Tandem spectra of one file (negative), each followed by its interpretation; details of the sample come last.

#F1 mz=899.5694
very strong (>60%) at m/z 96.9697 [H2O4P-].
medium (5-25%) at m/z 78.9588 [O3P-] 176.9359 241.0127 [C6H10O8P-] 295.2644 [C19H35O2-] 305.2488 [C20H33O2-] 689.5634 [C43H78O4P-] 801.5655 [C44H82O10P- loss of C4H2O3] 899.5692 [C48H84O13P- (precursor)].
weak (<5%) at m/z 152.9963 [C3H6O5P-] 168.0435 172.1536 194.9464 317.2509.
ID: C48H84O13P-; most likely C48H85O13P as [M-H]-. No structure assigned. Class: Glycerophospholipids. Confidence 0.95.

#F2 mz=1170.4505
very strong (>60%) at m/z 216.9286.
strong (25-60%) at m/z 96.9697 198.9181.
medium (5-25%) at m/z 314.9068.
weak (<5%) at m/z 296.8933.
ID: Not annotated.

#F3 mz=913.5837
very strong (>60%) at m/z 913.5864 [C49H86O13P- (precursor)].
strong (25-60%) at m/z 241.0120 [C6H10O8P-] 283.2649 [C18H35O2-] 305.2488 [C20H33O2-] 309.2811 [C20H37O2-] 331.2647 [C22H35O2-].
medium (5-25%) at m/z 78.9587 [O3P-] 96.9697 [H2O4P-] 152.9959 [C3H6O5P-] 223.0015 [C6H8O7P-] 445.2748 [C30H37O3-] 607.3249 [C29H52O11P-].
weak (<5%) at m/z 297.0391 [C9H14O9P-] 419.2561 [C21H40O6P-].
ID: PI 40:4, C49H87O13P, [M-H]-; phosphatidylinositol by its class-specific fragments. Sum composition; the individual chains are not resolved.

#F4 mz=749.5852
very strong (>60%) at m/z 168.0433 [C4H11NO4P-] 689.5624 [C38H78N2O6P- loss of C2H4O2].
strong (25-60%) at m/z 78.9587 [O3P-].
medium (5-25%) at m/z 255.2333 [C16H31O2-] 256.2358 281.2487 [C18H33O2-] 282.2523 690.5665.
weak (<5%) at m/z 283.2549.
ID: Lipid: SM 34:0;O2 (C39H81N2O6P, [M+HCOO]-).

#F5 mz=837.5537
very strong (>60%) at m/z 255.2332 [C16H31O2-] 283.2644 [C18H35O2-] 837.5541 [C43H82O13P- (precursor)].
strong (25-60%) at m/z 241.0121 [C6H10O8P-].
medium (5-25%) at m/z 78.9587 [O3P-] 152.9959 [C3H6O5P-] 223.0013 [C6H8O7P-] 279.2327 [C18H31O2-] 281.2494 [C18H33O2-] 297.0393 [C9H14O9P-] 419.2562 [C21H40O6P-] 581.3117 [C27H50O11P-].
weak (<5%) at m/z 259.0221 [C6H12O9P-] 553.2787 [C25H46O11P-].
ID: phosphatidylinositol; PI 16:0_18:0; C43H83O13P; [M-H]-.

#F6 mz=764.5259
very strong (>60%) at m/z 303.2332 [C20H31O2-].
strong (25-60%) at m/z 255.2331 [C16H31O2-] 281.2491 [C18H33O2-] 329.2498 [C22H33O2-].
medium (5-25%) at m/z 140.0121 [C2H7NO4P-] 196.0381 [C5H11NO5P-] 764.5261 [C43H75NO8P- (precursor)].
weak (<5%) at m/z 259.2429 329.2867 [C23H37O-].
ID: Level 3: PE 38:5 | C43H76NO8P | [M-H]-. Sum composition; the individual chains are not resolved.

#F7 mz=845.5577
very strong (>60%) at m/z 281.2487 [C18H33O2-].
strong (25-60%) at m/z 255.2335 [C16H31O2-] 747.5206 [C40H76O10P- loss of C5H6O2].
medium (5-25%) at m/z 241.0127 [C6H10O8P-] 305.2498 [C20H33O2-] 377.2473 845.5610 [C45H82O12P- (precursor)].
weak (<5%) at m/z 96.9600 112.9855 152.9957 253.2169 391.2251 748.5300.
ID: C45H82O12P-; most likely C45H83O12P as [M-H]-. No structure assigned. Class: Glycerophospholipids. Confidence 0.92.

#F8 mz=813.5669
very strong (>60%) at m/z 281.2494 [C18H33O2-] 321.2790 [C21H37O2-].
strong (25-60%) at m/z 78.9587 [O3P-] 96.9695 [H2O4P-] 112.9857 295.2644 [C19H35O2-] 307.2649 [C20H35O2-] 813.5687 [C45H82O10P- (precursor)].
medium (5-25%) at m/z 68.9954 238.9668 293.2522 489.7937 500.9924 772.7293.
ID: C45H82O10P-; most likely C45H83O10P as [M-H]-. No structure assigned. Class: Glycerophospholipids. Confidence 0.91.

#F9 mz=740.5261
very strong (>60%) at m/z 279.2332 [C18H31O2-] 305.2490 [C20H33O2-].
strong (25-60%) at m/z 255.2332 [C16H31O2-] 281.2488 [C18H33O2-].
medium (5-25%) at m/z 140.0116 [C2H7NO4P-] 196.0384 [C5H11NO5P-] 253.2173 [C16H29O2-] 307.2638 [C20H35O2-] 740.5275 [C41H75NO8P- (precursor)].
weak (<5%) at m/z 280.2361.
ID: [M-H]- of PE 36:3, C41H76NO8P (rule-based lipid annotation).

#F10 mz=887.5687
very strong (>60%) at m/z 241.0122 [C6H10O8P-] 283.2645 [C18H35O2-] 305.2490 [C20H33O2-] 887.5699 [C47H84O13P- (precursor)].
medium (5-25%) at m/z 78.9587 [O3P-] 96.9696 [H2O4P-] 152.9960 [C3H6O5P-] 223.0015 [C6H8O7P-] 259.0228 [C6H12O9P-] 297.0386 [C9H14O9P-] 419.2572 [C21H40O6P-] 581.3105 [C27H50O11P-].
weak (<5%) at m/z 307.2641 599.3221 [C27H52O12P-].
ID: [M-H]- of PI 18:0_20:3, C47H85O13P (rule-based lipid annotation). Double-bond positions are not determined.

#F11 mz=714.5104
very strong (>60%) at m/z 253.2175 [C16H29O2-].
strong (25-60%) at m/z 279.2332 [C18H31O2-] 281.2488 [C18H33O2-].
medium (5-25%) at m/z 255.2330 [C16H31O2-] 714.5090 [C39H73NO8P- (precursor)].
weak (<5%) at m/z 140.0118 [C2H7NO4P-] 196.0382 254.2201 478.2967.
ID: Level 3: PE 34:2 | C39H74NO8P | [M-H]-.

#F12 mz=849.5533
very strong (>60%) at m/z 849.5544 [C44H82O13P- (precursor)].
strong (25-60%) at m/z 152.9962 [C3H6O5P-] 241.0121 [C6H10O8P-] 267.2331 [C17H31O2-] 283.2641 [C18H35O2-].
medium (5-25%) at m/z 78.9587 [O3P-] 223.0012 [C6H8O7P-] 255.2327 [C16H31O2-] 269.2490 [C17H33O2-] 281.2483 [C18H33O2-] 295.2652 [C19H35O2-] 405.2393 419.2589 581.3116 [C27H50O11P-].
ID: Fragments are those of a phosphatidylinositol. Mass fits PI 35:1, C44H83O13P, as [M-H]-. Sum composition; the individual chains are not resolved.

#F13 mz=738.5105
very strong (>60%) at m/z 303.2335 [C20H31O2-].
strong (25-60%) at m/z 255.2333 [C16H31O2-].
medium (5-25%) at m/z 140.0121 [C2H7NO4P-] 259.2427 [C19H31-] 304.2362 452.2796 [C21H43NO7P-] 738.5116 [C41H73NO8P- (precursor)].
weak (<5%) at m/z 196.0383.
ID: Lipid: PE 16:0_20:4 (C41H74NO8P, [M-H]-).

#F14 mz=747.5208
very strong (>60%) at m/z 281.2488 [C18H33O2-].
strong (25-60%) at m/z 255.2331 [C16H31O2-] 747.5205 [C40H76O10P- (precursor)].
medium (5-25%) at m/z 152.9958 [C3H6O5P-] 253.2176 [C16H29O2-] 282.2530 283.2642 [C18H35O2-].
weak (<5%) at m/z 78.9586 171.0065.
ID: Fragments are those of a phosphatidylglycerol (or its isomer BMP). Mass fits PG 16:0_18:1, C40H77O10P, as [M-H]-. Double-bond positions are not determined.

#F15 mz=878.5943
very strong (>60%) at m/z 96.9695 [H2O4P-] 329.2491 [C22H33O2-].
strong (25-60%) at m/z 281.2490 [C18H33O2-].
medium (5-25%) at m/z 78.9587 [O3P-] 93.9649 253.8053 352.9323.
ID: C49H85NO10P-; most likely C48H84NO8P as [M+HCOO]-. No structure assigned. Class: Glycerophospholipids. Confidence 0.98.

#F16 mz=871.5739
very strong (>60%) at m/z 279.2323 [C18H31O2-] 281.2481 [C18H33O2-] 773.5355 [C42H78O10P- loss of C5H6O2] 871.5754 [C47H84O12P- (precursor)].
strong (25-60%) at m/z 303.2334 [C20H31O2-] 405.2779 [C21H42O5P-].
medium (5-25%) at m/z 96.9601 152.9962 [C3H6O5P-] 156.1435 241.0125 [C6H10O8P-] 307.2648 [C20H35O2-] 393.8263 536.8409 737.3912.
ID: C47H84O12P-; most likely C47H85O12P as [M-H]-. No structure assigned. Class: Glycerophospholipids. Confidence 0.91.

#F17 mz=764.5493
very strong (>60%) at m/z 241.2176 [C15H29O2-].
strong (25-60%) at m/z 255.2330 [C16H31O2-] 704.5231 [C38H75NO8P- loss of C2H4O2].
medium (5-25%) at m/z 227.2011 [C14H27O2-] 269.2478 [C17H33O2-] 305.2502 480.3173.
weak (<5%) at m/z 99.1093 432.4646.
ID: Lipid: PC 15:0_16:0 (C39H78NO8P, [M+HCOO]-). Branching and the place of the chain on the backbone are not determined.

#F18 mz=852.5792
very strong (>60%) at m/z 303.2332 [C20H31O2-].
strong (25-60%) at m/z 281.2490 [C18H33O2-] 792.5537 [C45H79NO8P- loss of C2H4O2].
medium (5-25%) at m/z 168.0440 [C4H11NO4P-] 255.2327 [C16H31O2-] 259.2432 [C19H31-] 329.2489 [C22H33O2-].
weak (<5%) at m/z 224.0701 305.2512 506.3197 598.8278.
ID: Level 3: PC 18:1_20:4 | C46H82NO8P | [M+HCOO]-. Chain lengths come from the fragments; sn-positions and double-bond positions are open.

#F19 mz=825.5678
very strong (>60%) at m/z 305.2493 [C20H33O2-] 309.2808 [C20H37O2-].
strong (25-60%) at m/z 281.2479 [C18H33O2-] 307.2643 [C20H35O2-] 333.2792 [C22H37O2-] 825.5623 [C46H82O10P- (precursor)].
medium (5-25%) at m/z 65.9035 96.9696 [H2O4P-] 196.0153 338.0709 588.7639.
ID: C46H82O10P-; most likely C46H83O10P as [M-H]-. No structure assigned. Class: Glycerophospholipids. Confidence 0.96.

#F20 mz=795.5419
very strong (>60%) at m/z 255.2337 [C16H31O2-] 377.2466 [C19H38O5P-] 795.5441 [C41H80O12P- (precursor)].
strong (25-60%) at m/z 96.9697 [H2O4P-] 241.0127 [C6H10O8P-].
medium (5-25%) at m/z 78.9587 [O3P-] 449.7628 539.2991 [C25H48O10P-].
weak (<5%) at m/z 92.9303 145.0872 [C7H13O3-] 207.7622 256.2390 310.2630 788.3517.
ID: [M-H]- of PI O-32:0, C41H81O12P. Confidence 0.98.

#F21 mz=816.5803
very strong (>60%) at m/z 267.2337 [C17H31O2-] 281.2489 [C18H33O2-].
strong (25-60%) at m/z 253.2175 [C16H29O2-] 255.2334 [C16H31O2-] 293.2501 [C19H33O2-] 756.5572 [C42H79NO8P- loss of C2H4O2].
medium (5-25%) at m/z 96.9697 [H2O4P-] 279.2328 [C18H31O2-] 295.2635 [C19H35O2-] 325.2661 584.8833.
weak (<5%) at m/z 77.0391 [C6H5-] 78.9586 [O3P-] 204.1293.
ID: [M+HCOO]- of PC 17:1_18:1, C43H82NO8P (rule-based lipid annotation).

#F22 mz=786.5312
very strong (>60%) at m/z 152.9959 [C3H6O5P-] 281.2488 [C18H33O2-] 283.2645 [C18H35O2-].
strong (25-60%) at m/z 78.9588 [O3P-] 253.2176 [C16H29O2-] 255.2333 [C16H31O2-] 279.2332 [C18H31O2-] 309.2801 [C20H37O2-] 417.2417 [C21H38O6P-] 419.2572 [C21H40O6P-] 699.4991 [C39H72O8P- loss of C3H5NO2].
medium (5-25%) at m/z 391.2256 [C19H36O6P-] 435.2518 [C21H40O7P-] 437.2666 [C21H42O7P-].
ID: PS 18:1_18:1, C42H78NO10P, [M-H]-; phosphatidylserine by its class-specific fragments. Chain lengths come from the fragments; sn-positions and double-bond positions are open.

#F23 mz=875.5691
very strong (>60%) at m/z 241.0121 [C6H10O8P-] 875.5669 [C46H84O13P- (precursor)].
strong (25-60%) at m/z 152.9956 [C3H6O5P-] 283.2641 [C18H35O2-] 293.2495 [C19H33O2-].
medium (5-25%) at m/z 78.9586 [O3P-] 223.0019 [C6H8O7P-] 255.2323 [C16H31O2-] 269.2493 [C17H33O2-] 295.2668 307.2642 [C20H35O2-] 419.2570 [C21H40O6P-].
weak (<5%) at m/z 515.7402 847.1112.
ID: PI 18:0_19:2, C46H85O13P, [M-H]-; phosphatidylinositol by its class-specific fragments. Double-bond positions are not determined.

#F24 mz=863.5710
very strong (>60%) at m/z 281.2488 [C18H33O2-] 283.2645 [C18H35O2-] 863.5695 [C45H84O13P- (precursor)].
strong (25-60%) at m/z 241.0121 [C6H10O8P-].
medium (5-25%) at m/z 78.9587 [O3P-] 152.9959 [C3H6O5P-] 223.0016 [C6H8O7P-] 297.0385 [C9H14O9P-] 419.2573 [C21H40O6P-] 581.3107 [C27H50O11P-].
weak (<5%) at m/z 96.9697 [H2O4P-] 259.0223 [C6H12O9P-] 309.2796 315.0490.
ID: Lipid: PI 18:0_18:1 (C45H85O13P, [M-H]-).

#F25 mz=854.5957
very strong (>60%) at m/z 96.9696 [H2O4P-] 305.2491 [C20H33O2-].
strong (25-60%) at m/z 78.9588 [O3P-] 281.2491 [C18H33O2-] 794.5740 [C45H81NO8P- loss of C2H4O2].
medium (5-25%) at m/z 279.2323 [C18H31O2-].
weak (<5%) at m/z 307.2644 [C20H35O2-] 506.3258.
ID: Lipid: PC 18:1_20:3 (C46H84NO8P, [M+HCOO]-). Double-bond positions are not determined.

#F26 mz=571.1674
very strong (>60%) at m/z 473.1900 [C18H33O14- loss of H3PO4].
weak (<5%) at m/z 474.1957 491.2001.
ID: Formula only (level 4): ion C18H36O18P-; adduct uncertain.

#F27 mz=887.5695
very strong (>60%) at m/z 283.2645 [C18H35O2-] 305.2489 [C20H33O2-] 887.5703 [C47H84O13P- (precursor)].
strong (25-60%) at m/z 241.0122 [C6H10O8P-].
medium (5-25%) at m/z 78.9587 [O3P-] 152.9960 [C3H6O5P-] 223.0015 [C6H8O7P-] 297.0384 [C9H14O9P-] 419.2572 [C21H40O6P-] 581.3109 [C27H50O11P-].
weak (<5%) at m/z 96.9699 [H2O4P-] 259.0228 [C6H12O9P-] 315.0489 599.3226 [C27H52O12P-].
ID: Fragments are those of a phosphatidylinositol. Mass fits PI 18:0_20:3, C47H85O13P, as [M-H]-.

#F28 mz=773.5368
very strong (>60%) at m/z 281.2488 [C18H33O2-].
medium (5-25%) at m/z 152.9959 [C3H6O5P-] 307.2645 [C20H35O2-] 773.5372 [C42H78O10P- (precursor)].
weak (<5%) at m/z 171.0066 282.2523.
ID: Fragments are those of a phosphatidylglycerol (or its isomer BMP). Mass fits PG 18:1_18:1, C42H79O10P, as [M-H]-. Double-bond positions are not determined.

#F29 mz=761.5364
very strong (>60%) at m/z 281.2485 [C18H33O2-] 295.2639 [C19H35O2-].
strong (25-60%) at m/z 227.2016 [C14H27O2-] 255.2337 [C16H31O2-] 269.2484 [C17H33O2-] 761.5347 [C41H78O10P- (precursor)].
medium (5-25%) at m/z 152.9954 [C3H6O5P-] 253.2179 [C16H29O2-] 254.2186 267.2328 [C17H31O2-] 702.5495.
weak (<5%) at m/z 87.8634 128.8714 449.7117.
ID: phosphatidylglycerol (or its isomer BMP); PG 35:1; C41H79O10P; [M-H]-. Only the total of carbons and double bonds is known.

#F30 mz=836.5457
very strong (>60%) at m/z 152.9958 [C3H6O5P-] 283.2648 [C18H35O2-] 284.2666.
strong (25-60%) at m/z 78.9587 [O3P-] 419.2574 [C21H40O6P-] 750.5184.
medium (5-25%) at m/z 96.9698 [H2O4P-] 253.2150 305.2467 306.2495 309.2792 [C20H37O2-] 330.2533 420.2622 708.4433.
ID: [M-H]- of PS 40:5, C46H80NO10P. Confidence 0.98.

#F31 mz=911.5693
very strong (>60%) at m/z 283.2647 [C18H35O2-] 911.5682 [C49H84O13P- (precursor)].
strong (25-60%) at m/z 241.0117 [C6H10O8P-] 329.2481 [C22H33O2-].
medium (5-25%) at m/z 78.9591 [O3P-] 96.9695 [H2O4P-] 152.9961 [C3H6O5P-] 285.2587 [C21H33-] 297.0380 [C9H14O9P-] 546.6744 581.3082 [C27H50O11P-].
weak (<5%) at m/z 111.0898 117.0315 165.1598.
ID: Fragments are those of a phosphatidylinositol. Mass fits PI 18:0_22:5, C49H85O13P, as [M-H]-. Chain lengths come from the fragments; sn-positions and double-bond positions are open.

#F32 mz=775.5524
very strong (>60%) at m/z 281.2489 [C18H33O2-] 283.2645 [C18H35O2-].
medium (5-25%) at m/z 253.2175 [C16H29O2-] 255.2331 [C16H31O2-] 282.2514 775.5545 [C42H80O10P- (precursor)].
weak (<5%) at m/z 152.9961 [C3H6O5P-] 309.2793 [C20H37O2-].
ID: PG 18:0_18:1, C42H81O10P, [M-H]-; phosphatidylglycerol (or its isomer BMP) by its class-specific fragments. Double-bond positions are not determined.

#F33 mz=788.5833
very strong (>60%) at m/z 253.2175 [C16H29O2-].
strong (25-60%) at m/z 281.2491 [C18H33O2-] 728.5633 [C41H79NO7P- loss of C2H4O2].
medium (5-25%) at m/z 78.9586 [O3P-] 96.9696 [H2O4P-] 242.1955 255.2335 [C16H31O2-] 279.2325 [C18H31O2-] 701.5141 [C39H74O8P- loss of C4H9NO].
weak (<5%) at m/z 95.9453 456.5172.
ID: C43H83NO9P-; most likely C42H82NO7P as [M+HCOO]-. No structure assigned. Class: Glycerophospholipids. Confidence 0.96.

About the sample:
Source: Homo sapiens
MS platform: Thermo Q Exactive Orbitrap
Run details: extract: butanol-methanol (1:1); material: LNCaP AI cells; strain: LNCaP AI; method: negative polarity, reversed-phase C18; chromatography: Reversed phase; Acquity CSH C18 (100 x 2.1mm, 1.7um)
Data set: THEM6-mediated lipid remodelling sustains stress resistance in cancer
